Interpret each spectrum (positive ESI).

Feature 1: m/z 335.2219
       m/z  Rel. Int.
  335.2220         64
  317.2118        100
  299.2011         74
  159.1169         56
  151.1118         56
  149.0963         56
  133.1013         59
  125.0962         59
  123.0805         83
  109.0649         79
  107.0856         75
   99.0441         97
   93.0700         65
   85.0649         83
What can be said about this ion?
Composition C20H31O4+; not identified further. (p = 1.00). Retention 8.5 min.
Annotated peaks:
  85.0649: C5H9O+
  93.0700: C7H9+
  99.0441: C5H7O2+
  107.0856: C8H11+
  109.0649: C7H9O+
  125.0962: C8H13O+
  151.1118: C10H15O+ loss of C10H16O3
  159.1169: C12H15+ loss of C8H16O4
  299.2011: C20H27O2+ loss of 2 H2O
  317.2118: C20H29O3+ loss of H2O
  335.2220: C20H31O4+ precursor

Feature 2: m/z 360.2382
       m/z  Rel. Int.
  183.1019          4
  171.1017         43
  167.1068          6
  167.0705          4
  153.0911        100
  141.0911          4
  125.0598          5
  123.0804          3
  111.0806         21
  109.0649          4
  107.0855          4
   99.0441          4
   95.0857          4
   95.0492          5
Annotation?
Ion formula probably C18H34NO6+. (p = 0.86). Retention 8.5 min.
Annotated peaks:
  95.0492: C6H7O+
  99.0441: C5H7O2+
  107.0855: C8H11+
  109.0649: C7H9O+
  111.0806: C7H11O+
  167.0705: C9H11O3+ loss of C9H23NO3
  167.1068: C10H15O2+ loss of C8H19NO4
  171.1017: C9H15O3+ loss of C9H19NO3

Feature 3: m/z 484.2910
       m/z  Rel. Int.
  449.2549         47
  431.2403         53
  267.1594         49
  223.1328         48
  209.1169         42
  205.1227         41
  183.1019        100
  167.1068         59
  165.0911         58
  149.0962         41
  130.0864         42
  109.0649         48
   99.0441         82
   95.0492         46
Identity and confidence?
Composition C25H42NO8+; not identified further. (p = 0.97). Retention 8.5 min.
Annotated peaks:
  95.0492: C6H7O+
  99.0441: C5H7O2+
  109.0649: C7H9O+
  167.1068: C10H15O2+
  183.1019: C10H15O3+
  205.1227: C13H17O2+
  209.1169: C12H17O3+
  223.1328: C13H19O3+
  267.1594: C15H23O4+
  449.2549: C25H37O7+ loss of H2O + NH3

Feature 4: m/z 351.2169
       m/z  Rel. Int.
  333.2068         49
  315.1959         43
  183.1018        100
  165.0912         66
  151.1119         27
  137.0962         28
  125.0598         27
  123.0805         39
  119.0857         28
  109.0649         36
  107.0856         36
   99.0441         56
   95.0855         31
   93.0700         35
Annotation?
Composition C20H31O5+; not identified further. (p = 1.00). Retention 8.5 min.
Annotated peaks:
  93.0700: C7H9+
  95.0855: C7H11+
  99.0441: C5H7O2+
  107.0856: C8H11+
  109.0649: C7H9O+
  119.0857: C9H11+
  137.0962: C9H13O+
  151.1119: C10H15O+
  183.1018: C10H15O3+ loss of C10H16O2
  315.1959: C20H27O3+ loss of 2 H2O
  333.2068: C20H29O4+ loss of H2O

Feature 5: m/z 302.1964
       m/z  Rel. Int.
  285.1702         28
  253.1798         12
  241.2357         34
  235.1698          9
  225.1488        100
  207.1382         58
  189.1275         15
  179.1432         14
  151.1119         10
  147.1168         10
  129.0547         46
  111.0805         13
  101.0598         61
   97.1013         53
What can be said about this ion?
Likely formula C15H24O5 ([M+NH4]+, ion C15H28NO5+). (p = 0.99). Retention 8.5 min.
Annotated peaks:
  97.1013: C7H13+
  101.0598: C5H9O2+
  111.0805: C7H11O+ loss of C8H17NO4
  129.0547: C6H9O3+ loss of C9H19NO2
  147.1168: C11H15+ loss of C4H13NO5
  151.1119: C10H15O+ loss of C5H13NO4
  179.1432: C12H19O+ loss of C3H9NO4
  189.1275: C13H17O+ loss of C2H11NO4
  207.1382: C13H19O2+ loss of C2H9NO3
  225.1488: C13H21O3+ loss of C2H7NO2
  285.1702: C15H25O5+ loss of NH3

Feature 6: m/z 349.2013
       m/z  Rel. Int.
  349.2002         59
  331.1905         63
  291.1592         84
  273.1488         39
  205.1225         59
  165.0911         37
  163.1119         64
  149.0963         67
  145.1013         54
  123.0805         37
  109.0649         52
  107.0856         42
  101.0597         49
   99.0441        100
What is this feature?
Composition C20H29O5+; not identified further. (p = 0.99). Retention 8.6 min.
Annotated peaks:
  99.0441: C5H7O2+
  101.0597: C5H9O2+
  107.0856: C8H11+
  109.0649: C7H9O+
  145.1013: C11H13+
  163.1119: C11H15O+ loss of C9H14O4
  205.1225: C13H17O2+ loss of C7H12O3
  273.1488: C17H21O3+ loss of C3H8O2
  291.1592: C17H23O4+ loss of C3H6O
  331.1905: C20H27O4+ loss of H2O
  349.2002: C20H29O5+ precursor

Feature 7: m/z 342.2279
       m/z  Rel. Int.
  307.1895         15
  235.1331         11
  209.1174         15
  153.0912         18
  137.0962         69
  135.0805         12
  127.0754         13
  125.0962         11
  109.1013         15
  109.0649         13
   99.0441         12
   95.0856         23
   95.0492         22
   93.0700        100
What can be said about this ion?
Composition C18H32NO5+; not identified further. (p = 1.00). Retention 8.6 min.
Annotated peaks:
  93.0700: C7H9+
  95.0492: C6H7O+
  95.0856: C7H11+
  99.0441: C5H7O2+
  109.0649: C7H9O+
  109.1013: C8H13+
  125.0962: C8H13O+
  127.0754: C7H11O2+
  137.0962: C9H13O+
  209.1174: C12H17O3+ loss of C6H15NO2

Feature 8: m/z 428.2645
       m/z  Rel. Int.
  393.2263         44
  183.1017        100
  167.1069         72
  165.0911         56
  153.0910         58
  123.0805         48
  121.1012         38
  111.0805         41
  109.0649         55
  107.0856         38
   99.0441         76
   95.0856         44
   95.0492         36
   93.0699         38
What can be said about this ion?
Composition C22H38NO7+; not identified further. (p = 0.99). Retention 8.6 min.
Annotated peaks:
  93.0699: C7H9+
  95.0492: C6H7O+
  95.0856: C7H11+
  99.0441: C5H7O2+
  107.0856: C8H11+
  109.0649: C7H9O+
  111.0805: C7H11O+
  167.1069: C10H15O2+
  183.1017: C10H15O3+
  393.2263: C22H33O6+ loss of H2O + NH3

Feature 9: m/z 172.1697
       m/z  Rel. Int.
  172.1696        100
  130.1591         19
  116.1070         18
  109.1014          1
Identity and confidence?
Likely formula C10H21NO ([M+H]+, ion C10H22NO+). (p = 0.98). Retention 8.6 min.
Candidates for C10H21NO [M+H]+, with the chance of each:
  0.17 N,N-Dibutylacetamide, CCCCN(CCCC)C(C)=O
  0.83 something else
Annotated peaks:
  116.1070: C6H14NO+ loss of C4H8
  130.1591: C8H20N+ loss of C2H2O
  172.1696: C10H22NO+ precursor

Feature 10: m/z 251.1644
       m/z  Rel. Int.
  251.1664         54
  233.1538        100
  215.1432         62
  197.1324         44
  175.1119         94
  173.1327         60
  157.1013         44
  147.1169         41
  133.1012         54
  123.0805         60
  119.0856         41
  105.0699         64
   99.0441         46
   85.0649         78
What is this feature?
[M+H]+ of C15H22O3. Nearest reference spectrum 6,7-bis(hydroxymethyl)-4,9a-dimethyl-2,7,8,9-tetrahydro-1H-benzo[7]annulen-3-one, CC12CCC(=O)C(C)=C1C=C(CO)C(CO)CC2; the fit is partial, so an isomer is as likely. Compound class: Organooxygen compounds. Retention 8.6 min.
Annotated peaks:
  105.0699: C8H9+ loss of C7H14O3
  119.0856: C9H11+ loss of C6H12O3
  147.1169: C11H15+ loss of C4H8O3
  157.1013: C12H13+ loss of C3H10O3
  173.1327: C13H17+ loss of C2H6O3
  175.1119: C12H15O+ loss of C3H8O2
  197.1324: C15H17+ loss of 3 H2O
  215.1432: C15H19O+ loss of 2 H2O
  233.1538: C15H21O2+ loss of H2O
  251.1664: C15H23O3+ precursor

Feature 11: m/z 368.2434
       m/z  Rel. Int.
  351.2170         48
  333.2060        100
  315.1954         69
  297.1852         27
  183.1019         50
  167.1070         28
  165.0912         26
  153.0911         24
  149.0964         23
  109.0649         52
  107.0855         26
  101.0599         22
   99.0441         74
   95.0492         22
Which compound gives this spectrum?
Likely formula C20H30O5 ([M+NH4]+, ion C20H34NO5+). (p = 0.98). Retention 8.6 min.
Annotated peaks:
  95.0492: C6H7O+
  99.0441: C5H7O2+
  101.0599: C5H9O2+
  107.0855: C8H11+
  109.0649: C7H9O+
  167.1070: C10H15O2+
  183.1019: C10H15O3+ loss of C10H19NO2
  297.1852: C20H25O2+ loss of H9NO3
  315.1954: C20H27O3+ loss of 2 H2O + NH3
  333.2060: C20H29O4+ loss of H2O + NH3
  351.2170: C20H31O5+ loss of NH3

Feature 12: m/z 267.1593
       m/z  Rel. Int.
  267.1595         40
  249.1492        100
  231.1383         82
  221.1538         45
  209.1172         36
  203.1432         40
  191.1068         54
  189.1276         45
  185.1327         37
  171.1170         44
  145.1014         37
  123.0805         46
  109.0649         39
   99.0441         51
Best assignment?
Composition C15H23O4+; not identified further. (p = 1.00). Retention 8.6 min.
Annotated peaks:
  99.0441: C5H7O2+ loss of C10H16O2
  109.0649: C7H9O+ loss of C8H14O3
  145.1014: C11H13+ loss of C4H10O4
  171.1170: C13H15+ loss of C2H8O4
  185.1327: C14H17+ loss of CH6O4
  189.1276: C13H17O+ loss of C2H6O3
  191.1068: C12H15O2+ loss of C3H8O2
  203.1432: C14H19O+ loss of CH2O2 + H2O
  209.1172: C12H17O3+ loss of C3H6O
  221.1538: C14H21O2+ loss of CH2O2
  231.1383: C15H19O2+ loss of 2 H2O
  249.1492: C15H21O3+ loss of H2O
  267.1595: C15H23O4+ precursor

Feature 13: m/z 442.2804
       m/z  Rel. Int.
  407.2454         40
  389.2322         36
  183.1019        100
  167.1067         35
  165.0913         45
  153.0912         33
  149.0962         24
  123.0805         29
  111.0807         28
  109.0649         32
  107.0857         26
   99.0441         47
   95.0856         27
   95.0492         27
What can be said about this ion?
Likely formula C23H36O7 ([M+NH4]+, ion C23H40NO7+). (p = 0.95). Retention 8.6 min.
Annotated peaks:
  95.0492: C6H7O+
  95.0856: C7H11+
  99.0441: C5H7O2+
  107.0857: C8H11+
  109.0649: C7H9O+
  111.0807: C7H11O+
  167.1067: C10H15O2+
  183.1019: C10H15O3+
  389.2322: C23H33O5+ loss of 2 H2O + NH3

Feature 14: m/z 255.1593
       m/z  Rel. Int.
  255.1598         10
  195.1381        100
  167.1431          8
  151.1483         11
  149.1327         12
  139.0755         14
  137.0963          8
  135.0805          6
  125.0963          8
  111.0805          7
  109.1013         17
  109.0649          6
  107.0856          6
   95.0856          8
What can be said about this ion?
Composition C14H23O4+; not identified further. (p = 0.99). Retention 8.6 min.
Annotated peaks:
  95.0856: C7H11+ loss of C7H12O4
  107.0856: C8H11+ loss of C6H12O4
  109.0649: C7H9O+ loss of C7H14O3
  109.1013: C8H13+ loss of C6H10O4
  111.0805: C7H11O+ loss of C7H12O3
  125.0963: C8H13O+ loss of C6H10O3
  137.0963: C9H13O+ loss of C5H10O3
  149.1327: C11H17+ loss of C3H6O4
  151.1483: C11H19+ loss of C3H4O4
  167.1431: C11H19O+ loss of C3H4O3
  195.1381: C12H19O2+ loss of C2H4O2
  255.1598: C14H23O4+ precursor

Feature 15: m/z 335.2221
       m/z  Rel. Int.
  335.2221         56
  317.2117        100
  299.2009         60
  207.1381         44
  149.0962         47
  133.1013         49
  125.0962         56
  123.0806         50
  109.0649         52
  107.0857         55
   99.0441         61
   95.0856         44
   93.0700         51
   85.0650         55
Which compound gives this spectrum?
Composition C20H31O4+; not identified further. (p = 1.00). Retention 8.6 min.
Annotated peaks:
  85.0650: C5H9O+
  93.0700: C7H9+
  95.0856: C7H11+
  99.0441: C5H7O2+
  107.0857: C8H11+
  109.0649: C7H9O+
  125.0962: C8H13O+
  207.1381: C13H19O2+ loss of C7H12O2
  299.2009: C20H27O2+ loss of 2 H2O
  317.2117: C20H29O3+ loss of H2O
  335.2221: C20H31O4+ precursor

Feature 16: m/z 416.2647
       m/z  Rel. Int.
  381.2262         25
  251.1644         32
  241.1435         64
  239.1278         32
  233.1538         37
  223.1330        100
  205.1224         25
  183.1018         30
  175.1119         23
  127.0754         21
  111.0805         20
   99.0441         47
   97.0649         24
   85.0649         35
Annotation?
Likely formula C21H34O7 ([M+NH4]+, ion C21H38NO7+). (p = 0.96). Retention 8.6 min.
Annotated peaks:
  85.0649: C5H9O+
  97.0649: C6H9O+
  99.0441: C5H7O2+
  111.0805: C7H11O+
  127.0754: C7H11O2+
  175.1119: C12H15O+
  183.1018: C10H15O3+
  205.1224: C13H17O2+
  223.1330: C13H19O3+ loss of C8H19NO4
  239.1278: C13H19O4+ loss of C8H19NO3
  241.1435: C13H21O4+ loss of C8H17NO3
  251.1644: C15H23O3+ loss of C6H15NO4
  381.2262: C21H33O6+ loss of H2O + NH3

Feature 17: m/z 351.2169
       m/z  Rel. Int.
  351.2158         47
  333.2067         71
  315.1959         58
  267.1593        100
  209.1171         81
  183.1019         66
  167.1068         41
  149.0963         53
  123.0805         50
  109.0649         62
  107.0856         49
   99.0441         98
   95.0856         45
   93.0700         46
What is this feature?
Composition C20H31O5+; not identified further. (p = 1.00). Retention 8.6 min.
Annotated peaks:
  93.0700: C7H9+
  95.0856: C7H11+
  99.0441: C5H7O2+
  107.0856: C8H11+
  109.0649: C7H9O+
  167.1068: C10H15O2+ loss of C10H16O3
  183.1019: C10H15O3+ loss of C10H16O2
  209.1171: C12H17O3+ loss of C8H14O2
  267.1593: C15H23O4+ loss of C5H8O
  315.1959: C20H27O3+ loss of 2 H2O
  333.2067: C20H29O4+ loss of H2O
  351.2158: C20H31O5+ precursor

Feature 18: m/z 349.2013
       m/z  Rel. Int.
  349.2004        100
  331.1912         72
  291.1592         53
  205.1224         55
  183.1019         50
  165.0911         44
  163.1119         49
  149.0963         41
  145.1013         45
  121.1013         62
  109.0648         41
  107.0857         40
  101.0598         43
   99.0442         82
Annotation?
Composition C20H29O5+; not identified further. (p = 0.99). Retention 8.6 min.
Annotated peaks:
  99.0442: C5H7O2+
  101.0598: C5H9O2+
  107.0857: C8H11+
  109.0648: C7H9O+
  145.1013: C11H13+
  163.1119: C11H15O+ loss of C9H14O4
  183.1019: C10H15O3+ loss of C10H14O2
  205.1224: C13H17O2+ loss of C7H12O3
  291.1592: C17H23O4+ loss of C3H6O
  331.1912: C20H27O4+ loss of H2O
  349.2004: C20H29O5+ precursor

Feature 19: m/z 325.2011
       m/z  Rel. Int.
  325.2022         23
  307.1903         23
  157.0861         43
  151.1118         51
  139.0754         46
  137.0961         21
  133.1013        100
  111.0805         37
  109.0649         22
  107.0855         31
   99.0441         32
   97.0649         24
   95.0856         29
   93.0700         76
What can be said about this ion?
Composition C18H29O5+; not identified further. (p = 1.00). Retention 8.7 min.
Annotated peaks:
  93.0700: C7H9+
  95.0856: C7H11+
  97.0649: C6H9O+
  99.0441: C5H7O2+
  107.0855: C8H11+
  109.0649: C7H9O+
  111.0805: C7H11O+
  137.0961: C9H13O+ loss of C9H16O4
  151.1118: C10H15O+ loss of C8H14O4
  157.0861: C8H13O3+ loss of C10H16O2
  307.1903: C18H27O4+ loss of H2O
  325.2022: C18H29O5+ precursor

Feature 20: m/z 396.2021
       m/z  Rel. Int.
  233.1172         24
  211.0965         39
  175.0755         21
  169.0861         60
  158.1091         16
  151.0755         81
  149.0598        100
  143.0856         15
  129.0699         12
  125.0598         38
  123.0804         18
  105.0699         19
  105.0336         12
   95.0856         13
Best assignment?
Likely formula C20H26O7 ([M+NH4]+, ion C20H30NO7+). (p = 0.95). Retention 8.7 min.
Annotated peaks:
  95.0856: C7H11+
  105.0336: C7H5O+
  105.0699: C8H9+
  129.0699: C10H9+
  143.0856: C11H11+
  149.0598: C9H9O2+
  151.0755: C9H11O2+
  158.1091: C12H14+•
  169.0861: C9H13O3+
  175.0755: C11H11O2+
  211.0965: C11H15O4+ loss of C9H15NO3
  233.1172: C14H17O3+ loss of C6H13NO4

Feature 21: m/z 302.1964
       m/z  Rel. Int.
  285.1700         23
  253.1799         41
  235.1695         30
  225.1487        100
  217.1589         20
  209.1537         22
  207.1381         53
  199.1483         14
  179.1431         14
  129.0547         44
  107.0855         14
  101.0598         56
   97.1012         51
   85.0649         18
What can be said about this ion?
Composition C15H28NO5+; not identified further. (p = 1.00). Retention 8.7 min.
Annotated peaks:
  85.0649: C5H9O+
  97.1012: C7H13+
  101.0598: C5H9O2+
  107.0855: C8H11+ loss of C7H17NO5
  129.0547: C6H9O3+ loss of C9H19NO2
  179.1431: C12H19O+ loss of C3H9NO4
  207.1381: C13H19O2+ loss of C2H9NO3
  209.1537: C13H21O2+ loss of C2H7NO3
  225.1487: C13H21O3+ loss of C2H7NO2
  285.1700: C15H25O5+ loss of NH3

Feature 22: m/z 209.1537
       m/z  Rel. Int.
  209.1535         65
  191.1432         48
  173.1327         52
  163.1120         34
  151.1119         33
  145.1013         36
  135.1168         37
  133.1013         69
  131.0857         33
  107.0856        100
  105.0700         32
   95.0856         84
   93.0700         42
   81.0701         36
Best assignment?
Composition C13H21O2+; not identified further. (p = 1.00). Retention 8.7 min.
Annotated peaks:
  81.0701: C6H9+ loss of C7H12O2
  93.0700: C7H9+ loss of C6H12O2
  95.0856: C7H11+ loss of C6H10O2
  105.0700: C8H9+ loss of C5H12O2
  107.0856: C8H11+ loss of C5H10O2
  131.0857: C10H11+ loss of C3H10O2
  135.1168: C10H15+ loss of C3H6O2
  145.1013: C11H13+ loss of C2H8O2
  151.1119: C10H15O+ loss of C3H6O
  163.1120: C11H15O+ loss of C2H6O
  173.1327: C13H17+ loss of 2 H2O
  191.1432: C13H19O+ loss of H2O
  209.1535: C13H21O2+ precursor

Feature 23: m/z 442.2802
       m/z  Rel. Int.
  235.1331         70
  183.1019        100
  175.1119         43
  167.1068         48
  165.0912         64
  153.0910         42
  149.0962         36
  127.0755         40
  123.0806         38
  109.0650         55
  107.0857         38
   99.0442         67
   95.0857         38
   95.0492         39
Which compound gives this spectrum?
Likely formula C23H36O7 ([M+NH4]+, ion C23H40NO7+). (p = 0.93). Retention 8.7 min.
Annotated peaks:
  95.0492: C6H7O+
  95.0857: C7H11+
  99.0442: C5H7O2+
  107.0857: C8H11+
  109.0650: C7H9O+
  127.0755: C7H11O2+
  167.1068: C10H15O2+
  175.1119: C12H15O+
  183.1019: C10H15O3+
  235.1331: C14H19O3+

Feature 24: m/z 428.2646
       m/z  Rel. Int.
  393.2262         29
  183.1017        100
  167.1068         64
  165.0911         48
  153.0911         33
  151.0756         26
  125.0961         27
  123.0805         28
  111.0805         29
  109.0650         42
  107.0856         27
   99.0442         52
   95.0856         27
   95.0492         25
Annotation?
Likely formula C22H34O7 ([M+NH4]+, ion C22H38NO7+). (p = 0.97). Retention 8.7 min.
Annotated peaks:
  95.0492: C6H7O+
  95.0856: C7H11+
  99.0442: C5H7O2+
  107.0856: C8H11+
  109.0650: C7H9O+
  111.0805: C7H11O+
  125.0961: C8H13O+
  151.0756: C9H11O2+
  167.1068: C10H15O2+
  183.1017: C10H15O3+
  393.2262: C22H33O6+ loss of H2O + NH3

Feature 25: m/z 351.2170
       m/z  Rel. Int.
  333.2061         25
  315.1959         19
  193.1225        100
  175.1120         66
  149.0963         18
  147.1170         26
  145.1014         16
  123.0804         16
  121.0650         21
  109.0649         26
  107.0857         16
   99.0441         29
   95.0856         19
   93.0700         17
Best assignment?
Composition C20H31O5+; not identified further. (p = 1.00). Retention 8.7 min.
Annotated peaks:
  93.0700: C7H9+
  95.0856: C7H11+
  99.0441: C5H7O2+
  107.0857: C8H11+
  109.0649: C7H9O+
  121.0650: C8H9O+
  145.1014: C11H13+
  147.1170: C11H15+
  175.1120: C12H15O+ loss of C8H16O4
  193.1225: C12H17O2+ loss of C8H14O3
  315.1959: C20H27O3+ loss of 2 H2O
  333.2061: C20H29O4+ loss of H2O

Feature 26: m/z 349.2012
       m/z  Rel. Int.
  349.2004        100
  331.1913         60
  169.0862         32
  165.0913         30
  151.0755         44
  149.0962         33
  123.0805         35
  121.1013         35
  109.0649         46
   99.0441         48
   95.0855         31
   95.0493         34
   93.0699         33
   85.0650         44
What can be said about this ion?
Composition C20H29O5+; not identified further. (p = 0.99). Retention 8.8 min.
Annotated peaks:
  85.0650: C5H9O+
  93.0699: C7H9+
  95.0493: C6H7O+
  95.0855: C7H11+
  99.0441: C5H7O2+
  109.0649: C7H9O+
  151.0755: C9H11O2+ loss of C11H18O3
  169.0862: C9H13O3+ loss of C11H16O2
  331.1913: C20H27O4+ loss of H2O
  349.2004: C20H29O5+ precursor

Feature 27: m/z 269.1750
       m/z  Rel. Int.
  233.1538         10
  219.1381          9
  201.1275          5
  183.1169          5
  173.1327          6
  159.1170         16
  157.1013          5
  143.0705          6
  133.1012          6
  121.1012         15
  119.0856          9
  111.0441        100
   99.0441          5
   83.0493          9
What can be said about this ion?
Composition C15H25O4+; not identified further. (p = 1.00). Retention 8.8 min.
Annotated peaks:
  83.0493: C5H7O+ loss of C10H18O3
  99.0441: C5H7O2+ loss of C10H18O2
  111.0441: C6H7O2+ loss of C9H18O2
  119.0856: C9H11+ loss of C6H14O4
  143.0705: C7H11O3+ loss of C8H14O
  157.1013: C12H13+ loss of C3H12O4
  159.1170: C12H15+ loss of C3H10O4
  173.1327: C13H17+ loss of C2H8O4
  183.1169: C14H15+ loss of CH10O4
  201.1275: C14H17O+ loss of CH8O3
  219.1381: C14H19O2+ loss of CH6O2
  233.1538: C15H21O2+ loss of 2 H2O

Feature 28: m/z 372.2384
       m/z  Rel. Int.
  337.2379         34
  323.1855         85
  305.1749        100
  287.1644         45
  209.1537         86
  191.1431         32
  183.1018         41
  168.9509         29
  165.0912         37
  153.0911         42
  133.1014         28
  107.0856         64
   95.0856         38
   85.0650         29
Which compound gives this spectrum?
Likely formula C19H30O6 ([M+NH4]+, ion C19H34NO6+). (p = 0.97). Retention 8.8 min.
Annotated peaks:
  85.0650: C5H9O+
  95.0856: C7H11+
  107.0856: C8H11+
  183.1018: C10H15O3+ loss of C9H19NO3
  191.1431: C13H19O+ loss of C6H15NO5
  209.1537: C13H21O2+ loss of C6H13NO4
  287.1644: C18H23O3+ loss of CH11NO3
  305.1749: C18H25O4+ loss of CH9NO2
  323.1855: C18H27O5+ loss of CH7NO

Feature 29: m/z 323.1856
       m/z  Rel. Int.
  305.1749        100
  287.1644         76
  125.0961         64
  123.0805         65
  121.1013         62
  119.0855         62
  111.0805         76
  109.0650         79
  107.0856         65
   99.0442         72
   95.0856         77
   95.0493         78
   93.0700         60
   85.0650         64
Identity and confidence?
Composition C18H27O5+; not identified further. (p = 0.99). Retention 8.8 min.
Annotated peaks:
  85.0650: C5H9O+
  93.0700: C7H9+
  95.0493: C6H7O+
  95.0856: C7H11+
  99.0442: C5H7O2+
  107.0856: C8H11+
  109.0650: C7H9O+
  111.0805: C7H11O+
  119.0855: C9H11+
  125.0961: C8H13O+ loss of C10H14O4
  287.1644: C18H23O3+ loss of 2 H2O
  305.1749: C18H25O4+ loss of H2O

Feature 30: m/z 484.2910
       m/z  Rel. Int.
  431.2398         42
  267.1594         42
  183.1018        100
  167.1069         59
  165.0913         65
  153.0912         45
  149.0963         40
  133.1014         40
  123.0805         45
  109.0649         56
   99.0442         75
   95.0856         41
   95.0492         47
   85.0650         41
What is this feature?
Likely formula C25H38O8 ([M+NH4]+, ion C25H42NO8+). (p = 0.96). Retention 8.8 min.
Annotated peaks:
  85.0650: C5H9O+
  95.0492: C6H7O+
  95.0856: C7H11+
  99.0442: C5H7O2+
  109.0649: C7H9O+
  167.1069: C10H15O2+
  183.1018: C10H15O3+
  267.1594: C15H23O4+

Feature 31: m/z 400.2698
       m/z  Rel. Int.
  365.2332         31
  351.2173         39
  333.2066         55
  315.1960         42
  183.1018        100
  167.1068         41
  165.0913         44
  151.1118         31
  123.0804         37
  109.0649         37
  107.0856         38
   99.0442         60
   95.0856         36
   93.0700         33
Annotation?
Composition C21H38NO6+; not identified further. (p = 0.97). Retention 8.8 min.
Annotated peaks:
  93.0700: C7H9+
  95.0856: C7H11+
  99.0442: C5H7O2+
  107.0856: C8H11+
  109.0649: C7H9O+
  151.1118: C10H15O+
  167.1068: C10H15O2+
  183.1018: C10H15O3+
  315.1960: C20H27O3+ loss of CH11NO3
  333.2066: C20H29O4+ loss of CH9NO2
  351.2173: C20H31O5+ loss of CH7NO
  365.2332: C21H33O5+ loss of H2O + NH3

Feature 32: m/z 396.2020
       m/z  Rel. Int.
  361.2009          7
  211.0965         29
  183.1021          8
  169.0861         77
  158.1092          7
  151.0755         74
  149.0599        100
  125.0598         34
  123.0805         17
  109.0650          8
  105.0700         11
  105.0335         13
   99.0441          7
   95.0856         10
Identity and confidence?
Likely formula C20H26O7 ([M+NH4]+, ion C20H30NO7+). (p = 0.97). Retention 8.8 min.
Annotated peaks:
  95.0856: C7H11+
  99.0441: C5H7O2+
  105.0335: C7H5O+
  105.0700: C8H9+
  109.0650: C7H9O+
  149.0599: C9H9O2+
  151.0755: C9H11O2+
  169.0861: C9H13O3+
  183.1021: C10H15O3+
  211.0965: C11H15O4+ loss of C9H15NO3

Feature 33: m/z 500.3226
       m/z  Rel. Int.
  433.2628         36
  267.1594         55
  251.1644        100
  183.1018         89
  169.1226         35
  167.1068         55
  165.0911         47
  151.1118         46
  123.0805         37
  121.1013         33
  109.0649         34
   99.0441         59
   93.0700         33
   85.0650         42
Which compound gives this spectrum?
Likely formula C26H42O8 ([M+NH4]+, ion C26H46NO8+). (p = 0.91). Retention 8.8 min.
Annotated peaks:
  85.0650: C5H9O+
  93.0700: C7H9+
  99.0441: C5H7O2+
  109.0649: C7H9O+
  151.1118: C10H15O+
  167.1068: C10H15O2+
  169.1226: C10H17O2+
  183.1018: C10H15O3+
  251.1644: C15H23O3+
  267.1594: C15H23O4+

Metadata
Source given for the study: environmental samples
Instrument: Q Exactive
Preparation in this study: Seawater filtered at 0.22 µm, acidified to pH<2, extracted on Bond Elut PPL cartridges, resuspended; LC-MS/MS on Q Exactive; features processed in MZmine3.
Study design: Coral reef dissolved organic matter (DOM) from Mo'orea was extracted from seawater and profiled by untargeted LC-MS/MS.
Method: Q Exactive LC-MS/MS, PPL extract
Setting: coral reef, Mo'orea
Material: seawater DOM (PPL extract)
Study: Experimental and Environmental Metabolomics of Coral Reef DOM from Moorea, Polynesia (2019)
